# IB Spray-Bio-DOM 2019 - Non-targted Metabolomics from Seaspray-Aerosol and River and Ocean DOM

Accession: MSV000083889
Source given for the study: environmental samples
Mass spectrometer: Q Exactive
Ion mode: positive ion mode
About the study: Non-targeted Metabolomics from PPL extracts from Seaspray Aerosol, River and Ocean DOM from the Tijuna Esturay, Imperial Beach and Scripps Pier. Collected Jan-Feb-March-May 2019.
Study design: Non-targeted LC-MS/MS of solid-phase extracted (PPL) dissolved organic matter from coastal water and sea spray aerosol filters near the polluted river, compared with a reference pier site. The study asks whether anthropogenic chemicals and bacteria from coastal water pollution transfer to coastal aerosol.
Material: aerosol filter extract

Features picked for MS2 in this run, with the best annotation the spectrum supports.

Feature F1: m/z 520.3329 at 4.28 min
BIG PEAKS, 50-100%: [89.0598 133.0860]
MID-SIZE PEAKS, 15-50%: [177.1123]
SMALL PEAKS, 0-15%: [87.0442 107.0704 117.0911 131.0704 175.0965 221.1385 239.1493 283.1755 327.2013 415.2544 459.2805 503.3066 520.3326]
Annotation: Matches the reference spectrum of undecaethylene glycol. Formula C22H46O12, ion [M+NH4]+, structure OCCOCCOCCOCCOCCOCCOCCOCCOCCOCCOCCO. Regioisomers cannot be ruled out by MS2.
Peak formulas, by exact mass: 87.0442 C4H7O2+; 89.0598 C4H9O2+ (*CCOCCO); 131.0704 C6H11O3+; 133.0860 C6H13O3+ (*CCOCCOCCO); 175.0965 C8H15O4+; 177.1123 C8H17O4+ (*CCOCCOCCOCCO); 221.1385 C10H21O5+ (*CCOCCOCCOCCOCCO); 503.3066 C22H47O12+ (NH3 lost); 520.3326 C22H50NO12+ precursor

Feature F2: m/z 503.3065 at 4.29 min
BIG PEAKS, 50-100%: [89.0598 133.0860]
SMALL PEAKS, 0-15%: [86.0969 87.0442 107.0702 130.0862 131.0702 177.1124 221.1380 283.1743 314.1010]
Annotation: Level 2: undecaethylene glycol | C22H46O12 | [M+H]+ | OCCOCCOCCOCCOCCOCCOCCOCCOCCOCCOCCO No standard was run, so an isomer is possible. Class: Organooxygen compounds.
Peak formulas, by exact mass: 87.0442 C4H7O2+; 89.0598 C4H9O2+ (*CCOCCO); 107.0702 C4H11O3+ (*OCCOCCO); 131.0702 C6H11O3+; 133.0860 C6H13O3+ (*CCOCCOCCO); 177.1124 C8H17O4+ (*CCOCCOCCOCCO); 221.1380 C10H21O5+ (*CCOCCOCCOCCOCCO)

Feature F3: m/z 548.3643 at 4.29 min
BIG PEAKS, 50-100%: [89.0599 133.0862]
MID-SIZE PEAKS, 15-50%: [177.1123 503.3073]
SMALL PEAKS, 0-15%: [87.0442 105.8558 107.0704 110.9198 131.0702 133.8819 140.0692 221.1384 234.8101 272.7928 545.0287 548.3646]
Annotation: C24H54NO12+; most likely C24H50O12 as [M+NH4]+. No structure assigned. Class: Organooxygen compounds.
Structure candidates for C24H50O12 [M+NH4]+, most likely first: CCOCCOCCOCCOCCOCCOCCOCCOCCOCCOCCOCCO (in silico) (0.13); other (0.87)
Peak formulas, by exact mass: 87.0442 C4H7O2+; 89.0599 C4H9O2+; 107.0704 C4H11O3+; 131.0702 C6H11O3+; 133.0862 C6H13O3+; 177.1123 C8H17O4+; 503.3073 C22H47O12+ (C2H7N lost); 548.3646 C24H54NO12+ precursor

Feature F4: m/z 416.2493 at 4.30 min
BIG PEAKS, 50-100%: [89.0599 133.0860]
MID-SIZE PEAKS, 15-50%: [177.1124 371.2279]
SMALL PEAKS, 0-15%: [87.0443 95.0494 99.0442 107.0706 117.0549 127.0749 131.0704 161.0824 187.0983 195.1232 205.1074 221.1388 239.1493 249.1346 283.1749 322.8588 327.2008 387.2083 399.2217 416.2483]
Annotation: C17H38NO10+; most likely C17H34O10 as [M+NH4]+. No structure assigned.
Structure candidates for C17H34O10 [M+NH4]+, most likely first: O=COCCOCCOCCOCCOCCOCCOCCOCCO (in silico) (0.20); other (0.80)
Peak formulas, by exact mass: 87.0443 C4H7O2+; 89.0599 C4H9O2+; 133.0860 C6H13O3+; 177.1124 C8H17O4+; 205.1074 C9H17O5+; 283.1749 C12H27O7+ (C5H11NO3 lost); 371.2279 C16H35O9+ (CH3NO lost); 416.2483 C17H38NO10+ precursor

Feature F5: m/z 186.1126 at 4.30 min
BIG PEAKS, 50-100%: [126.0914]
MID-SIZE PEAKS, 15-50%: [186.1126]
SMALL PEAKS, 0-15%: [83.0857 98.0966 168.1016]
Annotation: C9H16NO3+; most likely C9H15NO3 as [M+H]+. No structure assigned.
Peak formulas, by exact mass: 83.0857 C6H11+ (C3H5NO3 lost); 126.0914 C7H12NO+ (C2H4O2 lost); 186.1126 C9H16NO3+ precursor

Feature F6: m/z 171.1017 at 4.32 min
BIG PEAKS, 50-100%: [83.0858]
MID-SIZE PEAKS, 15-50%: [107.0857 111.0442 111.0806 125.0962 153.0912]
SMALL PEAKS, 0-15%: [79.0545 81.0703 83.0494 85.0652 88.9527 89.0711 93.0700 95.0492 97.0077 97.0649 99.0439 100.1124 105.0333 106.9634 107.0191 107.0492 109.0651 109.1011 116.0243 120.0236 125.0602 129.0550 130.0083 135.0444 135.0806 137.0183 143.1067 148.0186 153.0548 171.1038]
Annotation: Ion formula C9H15O3+; adduct and structure open. Class: Lactones.
Peak formulas, by exact mass: 79.0545 C6H7+ (C3H8O3 lost); 81.0703 C6H9+ (C3H6O3 lost); 83.0494 C5H7O+ (C4H8O2 lost); 83.0858 C6H11+ (C3H4O3 lost); 93.0700 C7H9+ (C2H6O3 lost); 97.0649 C6H9O+ (C3H6O2 lost); 107.0857 C8H11+ (CH2O2 + H2O lost); 109.0651 C7H9O+ (C2H6O2 lost); 111.0442 C6H7O2+ (C3H8O lost); 111.0806 C7H11O+ (C2H4O2 lost); 125.0602 C7H9O2+ (C2H6O lost); 125.0962 C8H13O+ (CH2O2 lost); 135.0806 C9H11O+ (2 H2O lost); 153.0912 C9H13O2+ (H2O lost); 171.1038 C9H15O3+ precursor

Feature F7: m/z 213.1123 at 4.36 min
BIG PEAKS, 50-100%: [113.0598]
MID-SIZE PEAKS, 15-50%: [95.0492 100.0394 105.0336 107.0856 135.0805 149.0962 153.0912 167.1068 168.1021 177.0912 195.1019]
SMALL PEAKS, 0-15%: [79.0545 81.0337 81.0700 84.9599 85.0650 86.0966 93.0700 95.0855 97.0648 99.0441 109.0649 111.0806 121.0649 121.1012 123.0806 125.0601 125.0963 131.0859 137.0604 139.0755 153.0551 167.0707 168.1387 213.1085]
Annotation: Formula only (level 4): ion C11H17O4+; adduct uncertain.
Peak formulas, by exact mass: 79.0545 C6H7+ (C5H10O4 lost); 81.0337 C5H5O+ (C6H12O3 lost); 81.0700 C6H9+ (C5H8O4 lost); 85.0650 C5H9O+ (C6H8O3 lost); 93.0700 C7H9+ (C4H8O4 lost); 95.0492 C6H7O+ (C5H10O3 lost); 95.0855 C7H11+ (C4H6O4 lost); 97.0648 C6H9O+ (C5H8O3 lost); 99.0441 C5H7O2+ (C6H10O2 lost); 105.0336 C7H5O+ (C4H12O3 lost); 107.0856 C8H11+ (C3H6O4 lost); 109.0649 C7H9O+ (C4H8O3 lost); 111.0806 C7H11O+ (C4H6O3 lost); 113.0598 C6H9O2+ (C5H8O2 lost); 121.0649 C8H9O+ (C3H8O3 lost); 121.1012 C9H13+ (C2H4O4 lost); 123.0806 C8H11O+ (C3H6O3 lost); 125.0601 C7H9O2+ (C4H8O2 lost); 125.0963 C8H13O+ (C3H4O3 lost); 131.0859 C10H11+ (CH6O4 lost); 135.0805 C9H11O+ (C2H6O3 lost); 137.0604 C8H9O2+ (C3H8O2 lost); 139.0755 C8H11O2+ (C3H6O2 lost); 149.0962 C10H13O+ (CH2O2 + H2O lost); 153.0551 C8H9O3+ (C3H8O lost); 153.0912 C9H13O2+ (C2H4O2 lost); 167.0707 C9H11O3+ (C2H6O lost); 167.1068 C10H15O2+ (CH2O2 lost); 177.0912 C11H13O2+ (2 H2O lost); 195.1019 C11H15O3+ (H2O lost)

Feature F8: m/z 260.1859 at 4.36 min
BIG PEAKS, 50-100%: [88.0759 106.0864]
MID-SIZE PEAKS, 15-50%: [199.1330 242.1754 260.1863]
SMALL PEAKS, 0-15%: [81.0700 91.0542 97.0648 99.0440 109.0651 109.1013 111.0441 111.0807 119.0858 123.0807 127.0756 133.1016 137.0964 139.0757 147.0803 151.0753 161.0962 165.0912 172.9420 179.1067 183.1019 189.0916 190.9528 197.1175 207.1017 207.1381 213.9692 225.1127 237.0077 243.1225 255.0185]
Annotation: Ion formula C13H26NO4+; adduct and structure open.
Peak formulas, by exact mass: 88.0759 C4H10NO+ (C9H16O3 lost); 99.0440 C5H7O2+ (C8H19NO2 lost); 106.0864 C4H12NO2+ (C9H14O2 lost); 109.1013 C8H13+ (C5H13NO4 lost); 165.0912 C10H13O2+ (C3H13NO2 lost); 179.1067 C11H15O2+ (C2H11NO2 lost); 197.1175 C11H17O3+ (C2H9NO lost); 199.1330 C11H19O3+ (C2H7NO lost); 242.1754 C13H24NO3+ (H2O lost); 260.1863 C13H26NO4+ precursor

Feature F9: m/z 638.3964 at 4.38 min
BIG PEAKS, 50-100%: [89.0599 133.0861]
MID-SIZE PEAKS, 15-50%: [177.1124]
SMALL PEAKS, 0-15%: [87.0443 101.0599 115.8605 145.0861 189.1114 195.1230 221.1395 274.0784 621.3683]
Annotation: C27H60NO15+; most likely C27H56O15 as [M+NH4]+. No structure assigned. Class: Glycerolipids.
Structure candidates for C27H56O15 [M+NH4]+, most likely first: OCCOCCOCCOCCOCCOCCOCCOCCOCCOCCOCCOCOCCOCCO (0.11); OCCOCCOCCOCCOCCOCCOCC(O)COCCOCCOCCOCCOCCOCCO (in silico) (0.10); other (0.79)
Peak formulas, by exact mass: 87.0443 C4H7O2+; 89.0599 C4H9O2+; 101.0599 C5H9O2+; 133.0861 C6H13O3+; 145.0861 C7H13O3+; 177.1124 C8H17O4+; 189.1114 C9H17O4+; 195.1230 C8H19O5+; 621.3683 C27H57O15+ (NH3 lost)

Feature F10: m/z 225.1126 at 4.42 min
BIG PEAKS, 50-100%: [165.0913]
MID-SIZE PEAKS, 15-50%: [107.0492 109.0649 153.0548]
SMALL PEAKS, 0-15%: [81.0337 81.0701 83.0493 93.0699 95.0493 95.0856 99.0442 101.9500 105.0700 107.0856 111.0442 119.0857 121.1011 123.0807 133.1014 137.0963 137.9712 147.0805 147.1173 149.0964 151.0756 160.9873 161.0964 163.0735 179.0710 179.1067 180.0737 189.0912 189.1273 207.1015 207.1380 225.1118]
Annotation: Ion formula C12H17O4+; adduct and structure open.
Peak formulas, by exact mass: 95.0493 C6H7O+ (C6H10O3 lost); 99.0442 C5H7O2+ (C7H10O2 lost); 107.0492 C7H7O+ (C5H10O3 lost); 109.0649 C7H9O+ (C5H8O3 lost); 119.0857 C9H11+ (C3H6O4 lost); 153.0548 C8H9O3+ (C4H8O lost); 161.0964 C11H13O+ (CH2O2 + H2O lost); 165.0913 C10H13O2+ (C2H4O2 lost); 179.1067 C11H15O2+ (CH2O2 lost); 207.1015 C12H15O3+ (H2O lost); 225.1118 C12H17O4+ precursor

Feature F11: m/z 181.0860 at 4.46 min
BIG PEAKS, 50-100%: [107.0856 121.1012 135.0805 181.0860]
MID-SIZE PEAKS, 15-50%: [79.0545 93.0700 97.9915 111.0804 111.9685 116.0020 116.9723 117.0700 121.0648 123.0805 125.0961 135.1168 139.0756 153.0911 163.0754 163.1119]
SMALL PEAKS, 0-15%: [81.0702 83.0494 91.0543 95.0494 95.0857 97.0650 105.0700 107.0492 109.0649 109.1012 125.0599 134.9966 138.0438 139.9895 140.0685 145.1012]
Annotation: Ion formula C10H13O3+; adduct and structure open.
Peak formulas, by exact mass: 79.0545 C6H7+ (C4H6O3 lost); 81.0702 C6H9+ (C4H4O3 lost); 83.0494 C5H7O+ (C5H6O2 lost); 91.0543 C7H7+ (C3H6O3 lost); 93.0700 C7H9+ (C3H4O3 lost); 95.0494 C6H7O+ (C4H6O2 lost); 95.0857 C7H11+ (C3H2O3 lost); 97.0650 C6H9O+ (C4H4O2 lost); 105.0700 C8H9+ (C2H4O3 lost); 107.0492 C7H7O+ (C3H6O2 lost); 107.0856 C8H11+ (C2H2O3 lost); 109.0649 C7H9O+ (C3H4O2 lost); 109.1012 C8H13+ (C2O3 lost); 111.0804 C7H11O+ (C3H2O2 lost); 117.0700 C9H9+ (CH2O2 + H2O lost); 121.0648 C8H9O+ (C2H4O2 lost); 123.0805 C8H11O+ (C2H2O2 lost); 125.0599 C7H9O2+ (C3H4O lost); 125.0961 C8H13O+ (C2O2 lost); 135.0805 C9H11O+ (CH2O2 lost); 139.0756 C8H11O2+ (C2H2O lost); 153.0911 C9H13O2+ (CO lost); 163.0754 C10H11O2+ (H2O lost); 181.0860 C10H13O3+ precursor

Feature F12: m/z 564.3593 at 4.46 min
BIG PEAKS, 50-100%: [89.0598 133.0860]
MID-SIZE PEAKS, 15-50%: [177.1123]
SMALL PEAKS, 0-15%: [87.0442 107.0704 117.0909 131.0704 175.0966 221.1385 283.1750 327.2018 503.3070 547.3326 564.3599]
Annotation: [M+NH4]+, C24H50O13, C(COCCOCCO)OCCOCCOCCOCCOCCOCCOCCOCCOCCO, dodecaethylene glycol [level 2].
Peak formulas, by exact mass: 87.0442 C4H7O2+; 89.0598 C4H9O2+ (*CCOCCO); 117.0909 C6H13O2+; 131.0704 C6H11O3+; 133.0860 C6H13O3+ (*CCOCCOCCO); 175.0966 C8H15O4+; 177.1123 C8H17O4+ (*CCOCCOCCOCCO); 221.1385 C10H21O5+ (*CCOCCOCCOCCOCCO); 503.3070 C22H47O12+ (*OCCOCCOCCOCCOCCOCCOCCOCCOCCOCCOCCO); 547.3326 C24H51O13+ (NH3 lost); 564.3599 C24H54NO13+ precursor

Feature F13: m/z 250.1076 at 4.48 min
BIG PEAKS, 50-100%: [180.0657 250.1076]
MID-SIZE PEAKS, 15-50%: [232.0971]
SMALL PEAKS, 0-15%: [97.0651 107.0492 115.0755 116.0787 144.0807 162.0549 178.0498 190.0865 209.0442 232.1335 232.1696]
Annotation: Ion formula C13H16NO4+; adduct and structure open.
Peak formulas, by exact mass: 115.0755 C6H11O2+ (C7H5NO2 lost); 162.0549 C9H8NO2+ (C4H8O2 lost); 180.0657 C9H10NO3+ (C4H6O lost); 232.0971 C13H14NO3+ (H2O lost); 250.1076 C13H16NO4+ precursor

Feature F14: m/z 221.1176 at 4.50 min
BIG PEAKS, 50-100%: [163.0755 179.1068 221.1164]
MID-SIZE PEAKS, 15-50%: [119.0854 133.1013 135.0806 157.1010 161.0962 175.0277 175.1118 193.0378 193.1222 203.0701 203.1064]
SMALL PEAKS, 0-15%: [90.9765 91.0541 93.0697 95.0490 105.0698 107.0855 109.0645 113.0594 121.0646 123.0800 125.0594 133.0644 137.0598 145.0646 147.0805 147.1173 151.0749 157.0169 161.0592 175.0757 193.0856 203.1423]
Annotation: Ion formula C13H17O3+; adduct and structure open.
Structure candidates for C13H16O3 [M+H]+, most likely first: CC(=O)C=CC12OC1(C)C=CC(=O)C2(C)C (0.18); other (0.82)
Peak formulas, by exact mass: 91.0541 C7H7+ (C6H10O3 lost); 93.0697 C7H9+ (C6H8O3 lost); 95.0490 C6H7O+ (C7H10O2 lost); 105.0698 C8H9+ (C5H8O3 lost); 107.0855 C8H11+ (C5H6O3 lost); 109.0645 C7H9O+ (C6H8O2 lost); 113.0594 C6H9O2+ (C7H8O lost); 119.0854 C9H11+ (C4H6O3 lost); 121.0646 C8H9O+ (C5H8O2 lost); 123.0800 C8H11O+ (C5H6O2 lost); 125.0594 C7H9O2+ (C6H8O lost); 133.0644 C9H9O+ (C4H8O2 lost); 133.1013 C10H13+ (C3H4O3 lost); 135.0806 C9H11O+ (C4H6O2 lost); 137.0598 C8H9O2+ (C5H8O lost); 145.0646 C10H9O+ (C3H8O2 lost); 147.0805 C10H11O+ (C3H6O2 lost); 147.1173 C11H15+ (C2H2O3 lost); 151.0749 C9H11O2+ (C4H6O lost); 157.1010 C12H13+ (CH2O2 + H2O lost); 161.0592 C10H9O2+ (C3H8O lost); 161.0962 C11H13O+ (C2H4O2 lost); 163.0755 C10H11O2+ (C3H6O lost); 175.0757 C11H11O2+ (C2H6O lost); 175.1118 C12H15O+ (CH2O2 lost); 179.1068 C11H15O2+ (C2H2O lost); 193.0856 C11H13O3+ (C2H4 lost); 193.1222 C12H17O2+ (CO lost); 203.1064 C13H15O2+ (H2O lost); 221.1164 C13H17O3+ precursor

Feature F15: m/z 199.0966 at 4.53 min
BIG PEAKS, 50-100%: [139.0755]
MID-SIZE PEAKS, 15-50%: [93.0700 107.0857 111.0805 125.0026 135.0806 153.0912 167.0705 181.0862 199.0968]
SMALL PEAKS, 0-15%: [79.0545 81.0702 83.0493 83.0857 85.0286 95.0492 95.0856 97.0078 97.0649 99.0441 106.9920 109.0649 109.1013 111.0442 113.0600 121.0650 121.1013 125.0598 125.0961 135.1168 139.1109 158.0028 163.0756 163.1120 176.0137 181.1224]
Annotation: C10H15O4+; most likely C10H14O4 as [M+H]+. No structure assigned.
Peak formulas, by exact mass: 79.0545 C6H7+ (C4H8O4 lost); 81.0702 C6H9+ (C4H6O4 lost); 85.0286 C4H5O2+ (C6H10O2 lost); 93.0700 C7H9+ (C3H6O4 lost); 95.0492 C6H7O+ (C4H8O3 lost); 95.0856 C7H11+ (C3H4O4 lost); 97.0649 C6H9O+ (C4H6O3 lost); 99.0441 C5H7O2+ (C5H8O2 lost); 107.0857 C8H11+ (C2H4O4 lost); 109.1013 C8H13+ (C2H2O4 lost); 111.0805 C7H11O+ (C3H4O3 lost); 113.0600 C6H9O2+ (C4H6O2 lost); 121.0650 C8H9O+ (C2H6O3 lost); 121.1013 C9H13+ (CH2O4 lost); 125.0598 C7H9O2+ (C3H6O2 lost); 125.0961 C8H13O+ (C2H2O3 lost); 135.0806 C9H11O+ (CH2O2 + H2O lost); 139.0755 C8H11O2+ (C2H4O2 lost); 153.0912 C9H13O2+ (CH2O2 lost); 163.0756 C10H11O2+ (2 H2O lost); 167.0705 C9H11O3+ (CH4O lost); 181.0862 C10H13O3+ (H2O lost); 199.0968 C10H15O4+ precursor

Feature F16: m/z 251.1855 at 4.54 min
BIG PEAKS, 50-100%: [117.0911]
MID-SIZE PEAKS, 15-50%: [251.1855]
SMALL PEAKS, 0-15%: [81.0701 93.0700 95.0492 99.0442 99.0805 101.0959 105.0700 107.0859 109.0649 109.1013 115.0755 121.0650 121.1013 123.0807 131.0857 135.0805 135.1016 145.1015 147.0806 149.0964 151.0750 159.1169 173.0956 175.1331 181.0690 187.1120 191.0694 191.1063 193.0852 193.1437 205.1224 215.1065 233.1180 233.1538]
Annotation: C12H27O5+; most likely C12H26O5 as [M+H]+. No structure assigned.
Structure candidates for C12H26O5 [M+H]+, most likely first: Tetrapropylene glycol, CC(O)COC(C)COC(C)COC(C)CO (0.17); 3-[3-[3-(3-hydroxypropoxy)propoxy]propoxy]propan-1-ol, OCCCOCCCOCCCOCCCO (0.07); CC(O)COC(C)COCC(C)OCC(C)O (0.06); CC(O)COCC(C)OC(C)COCC(C)O (0.04); other (0.66)
Peak formulas, by exact mass: 95.0492 C6H7O+ (C6H20O4 lost); 99.0805 C6H11O+ (C6H16O4 lost); 117.0911 C6H13O2+ (C6H14O3 lost); 135.1016 C6H15O3+ (C6H12O2 lost); 175.1331 C9H19O3+ (C3H8O2 lost); 251.1855 C12H27O5+ precursor

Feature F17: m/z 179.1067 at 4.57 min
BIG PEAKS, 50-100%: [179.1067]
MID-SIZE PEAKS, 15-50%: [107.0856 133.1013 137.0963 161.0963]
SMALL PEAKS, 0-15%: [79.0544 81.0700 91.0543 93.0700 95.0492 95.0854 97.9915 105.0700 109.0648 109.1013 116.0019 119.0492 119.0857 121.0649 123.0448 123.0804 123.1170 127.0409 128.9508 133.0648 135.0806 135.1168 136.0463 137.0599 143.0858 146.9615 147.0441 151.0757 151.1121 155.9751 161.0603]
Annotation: Ion formula C11H15O2+; adduct and structure open.
Peak formulas, by exact mass: 79.0544 C6H7+ (C5H8O2 lost); 81.0700 C6H9+ (C5H6O2 lost); 91.0543 C7H7+ (C4H8O2 lost); 93.0700 C7H9+ (C4H6O2 lost); 95.0492 C6H7O+ (C5H8O lost); 95.0854 C7H11+ (C4H4O2 lost); 105.0700 C8H9+ (C3H6O2 lost); 107.0856 C8H11+ (C3H4O2 lost); 109.0648 C7H9O+ (C4H6O lost); 109.1013 C8H13+ (C3H2O2 lost); 119.0492 C8H7O+ (C3H8O lost); 119.0857 C9H11+ (C2H4O2 lost); 121.0649 C8H9O+ (C3H6O lost); 123.0448 C7H7O2+ (C4H8 lost); 123.0804 C8H11O+ (C3H4O lost); 123.1170 C9H15+ (C2O2 lost); 133.0648 C9H9O+ (C2H6O lost); 133.1013 C10H13+ (CH2O2 lost); 135.0806 C9H11O+ (C2H4O lost); 135.1168 C10H15+ (CO2 lost); 137.0599 C8H9O2+ (C3H6 lost); 137.0963 C9H13O+ (C2H2O lost); 143.0858 C11H11+ (2 H2O lost); 151.0757 C9H11O2+ (C2H4 lost); 151.1121 C10H15O+ (CO lost); 161.0963 C11H13O+ (H2O lost); 179.1067 C11H15O2+ precursor

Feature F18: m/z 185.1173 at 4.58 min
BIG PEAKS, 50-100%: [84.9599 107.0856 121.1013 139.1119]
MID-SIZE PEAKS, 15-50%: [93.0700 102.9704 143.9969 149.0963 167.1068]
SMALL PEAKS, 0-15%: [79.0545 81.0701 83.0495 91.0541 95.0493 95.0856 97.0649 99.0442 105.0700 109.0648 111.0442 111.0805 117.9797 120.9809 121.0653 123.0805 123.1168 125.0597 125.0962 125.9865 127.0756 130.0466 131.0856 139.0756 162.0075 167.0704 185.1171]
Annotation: C10H17O3+; most likely C10H16O3 as [M+H]+. No structure assigned.
Peak formulas, by exact mass: 79.0545 C6H7+ (C4H10O3 lost); 81.0701 C6H9+ (C4H8O3 lost); 93.0700 C7H9+ (C3H8O3 lost); 95.0856 C7H11+ (C3H6O3 lost); 97.0649 C6H9O+ (C4H8O2 lost); 105.0700 C8H9+ (C2H8O3 lost); 107.0856 C8H11+ (C2H6O3 lost); 109.0648 C7H9O+ (C3H8O2 lost); 111.0442 C6H7O2+ (C4H10O lost); 111.0805 C7H11O+ (C3H6O2 lost); 121.1013 C9H13+ (CH2O2 + H2O lost); 123.0805 C8H11O+ (C2H6O2 lost); 123.1168 C9H15+ (CH2O3 lost); 125.0597 C7H9O2+ (C3H8O lost); 125.0962 C8H13O+ (C2H4O2 lost); 131.0856 C10H11+ (3 H2O lost); 139.0756 C8H11O2+ (C2H6O lost); 139.1119 C9H15O+ (CH2O2 lost); 149.0963 C10H13O+ (2 H2O lost); 167.1068 C10H15O2+ (H2O lost); 185.1171 C10H17O3+ precursor
